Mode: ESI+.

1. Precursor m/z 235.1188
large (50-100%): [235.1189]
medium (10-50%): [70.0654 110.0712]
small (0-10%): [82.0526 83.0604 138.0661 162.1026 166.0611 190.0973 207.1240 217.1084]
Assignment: C11H14N4O2, seen as [M+H]+. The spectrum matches Cyclo(his-pro), O=C1NC(Cc2cnc[nH]2)C(=O)N2CCCC12 (MSI level 2). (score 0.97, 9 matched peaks). Retention time: 0.3 min.
Fragment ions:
m/z 70.0654 C4H8N+ (loss of C7H7N3O2)
m/z 110.0712 C5H8N3+ (loss of C6H7NO2)
m/z 138.0661 C6H8N3O+ (loss of C5H7NO)
m/z 162.1026 C9H12N3+ (loss of C2H3NO2)
m/z 166.0611 C7H8N3O2+ (loss of C4H7N)
m/z 190.0973 C10H12N3O+ (loss of CH3NO)
m/z 207.1240 C10H15N4O+ (loss of CO)
m/z 217.1084 C11H13N4O+ (loss of H2O)
m/z 235.1189 C11H15N4O2+ precursor

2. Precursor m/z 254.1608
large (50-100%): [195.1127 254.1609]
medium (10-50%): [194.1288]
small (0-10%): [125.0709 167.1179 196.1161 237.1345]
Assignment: Ion formula C11H20N5O2+; adduct and structure open. Retention time: 0.3 min.
Fragment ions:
m/z 167.1179 C9H15N2O+ (loss of C2H5N3O)
m/z 194.1288 C10H16N3O+ (loss of CH4N2O)
m/z 195.1127 C10H15N2O2+ (loss of CH5N3)
m/z 237.1345 C11H17N4O2+ (loss of NH3)
m/z 254.1609 C11H20N5O2+ precursor

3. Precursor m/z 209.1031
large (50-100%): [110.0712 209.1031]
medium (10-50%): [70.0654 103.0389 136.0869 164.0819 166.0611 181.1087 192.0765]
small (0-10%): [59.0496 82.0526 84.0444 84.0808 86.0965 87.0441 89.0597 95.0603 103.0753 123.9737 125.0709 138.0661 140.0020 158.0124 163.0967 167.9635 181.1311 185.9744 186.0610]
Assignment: Ion formula C9H13N4O2+; adduct and structure open. Class: Carboxylic acids and derivatives. Retention time: 0.3 min.
Fragment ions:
m/z 59.0496 C3H7O+ (loss of C6H6N4O)
m/z 70.0654 C4H8N+ (loss of C5H5N3O2)
m/z 84.0444 C4H6NO+ (loss of C5H7N3O)
m/z 84.0808 C5H10N+ (loss of C4H3N3O2)
m/z 87.0441 C4H7O2+ (loss of C5H6N4)
m/z 110.0712 C5H8N3+ (loss of C4H5NO2)
m/z 125.0709 C6H9N2O+ (loss of C3H4N2O)
m/z 136.0869 C7H10N3+ (loss of C2H3NO2)
m/z 138.0661 C6H8N3O+ (loss of C3H5NO)
m/z 164.0819 C8H10N3O+ (loss of CH3NO)
m/z 166.0611 C7H8N3O2+ (loss of C2H5N)
m/z 181.1087 C8H13N4O+ (loss of CO)
m/z 192.0765 C9H10N3O2+ (loss of NH3)
m/z 209.1031 C9H13N4O2+ precursor

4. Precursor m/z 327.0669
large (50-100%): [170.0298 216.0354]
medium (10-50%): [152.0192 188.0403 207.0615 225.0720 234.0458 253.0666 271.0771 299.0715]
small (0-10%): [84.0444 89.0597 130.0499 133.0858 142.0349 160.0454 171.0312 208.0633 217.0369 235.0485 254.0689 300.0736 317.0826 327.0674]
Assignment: Formula only (level 4): C9H14N2O11, [M+H]+. Retention time: 0.3 min.
Fragment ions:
m/z 84.0444 C4H6NO+
m/z 89.0597 C4H9O2+
m/z 130.0499 C5H8NO3+ (loss of C4H7NO8)
m/z 142.0349 C2H8NO6+ (loss of C7H7NO5)
m/z 152.0192 C3H6NO6+ (loss of C6H9NO5)
m/z 170.0298 C3H8NO7+ (loss of C6H7NO4)
m/z 188.0403 C3H10NO8+ (loss of C6H5NO3)
m/z 207.0615 C6H11N2O6+ (loss of C3H4O5)
m/z 216.0354 C4H10NO9+ (loss of C5H5NO2)
m/z 225.0720 C6H13N2O7+ (loss of C3H2O4)
m/z 234.0458 C4H12NO10+ (loss of C5H3NO)
m/z 253.0666 C7H13N2O8+ (loss of C2H2O3)
m/z 271.0771 C7H15N2O9+ (loss of C2O2)
m/z 299.0715 C8H15N2O10+ (loss of CO)
m/z 327.0674 C9H15N2O11+ precursor

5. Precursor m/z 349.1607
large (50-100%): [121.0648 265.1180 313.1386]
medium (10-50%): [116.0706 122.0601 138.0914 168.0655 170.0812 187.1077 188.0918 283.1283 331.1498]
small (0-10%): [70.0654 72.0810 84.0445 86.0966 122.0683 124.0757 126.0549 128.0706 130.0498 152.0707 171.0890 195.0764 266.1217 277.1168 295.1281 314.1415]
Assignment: C14H25N2O8+; most likely C14H24N2O8 as [M+H]+. No structure assigned. Retention time: 0.4 min.
Fragment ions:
m/z 70.0654 C4H8N+
m/z 72.0810 C4H10N+
m/z 84.0445 C4H6NO+
m/z 86.0966 C5H12N+
m/z 116.0706 C5H10NO2+
m/z 121.0648 C8H9O+
m/z 122.0601 C7H8NO+
m/z 124.0757 C7H10NO+
m/z 128.0706 C6H10NO2+
m/z 130.0498 C5H8NO3+
m/z 138.0914 C8H12NO+
m/z 152.0707 C8H10NO2+ (loss of C6H15NO6)
m/z 168.0655 C8H10NO3+ (loss of C6H15NO5)
m/z 170.0812 C8H12NO3+ (loss of C6H13NO5)
m/z 187.1077 C8H15N2O3+ (loss of C6H10O5)
m/z 188.0918 C8H14NO4+ (loss of C6H11NO4)
m/z 265.1180 C13H17N2O4+ (loss of CH8O4)
m/z 283.1283 C13H19N2O5+ (loss of CH6O3)
m/z 295.1281 C14H19N2O5+ (loss of 3 H2O)
m/z 313.1386 C14H21N2O6+ (loss of 2 H2O)
m/z 331.1498 C14H23N2O7+ (loss of H2O)

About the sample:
Organism or sample type: Homo sapiens
Acquired on: Q Exactive
Study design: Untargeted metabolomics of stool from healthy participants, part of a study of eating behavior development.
Run details: material: stool; method: C18 RP-UHPLC, Q Exactive, positive mode; extract: ethanol-water (9:1); clinical group: healthy
Data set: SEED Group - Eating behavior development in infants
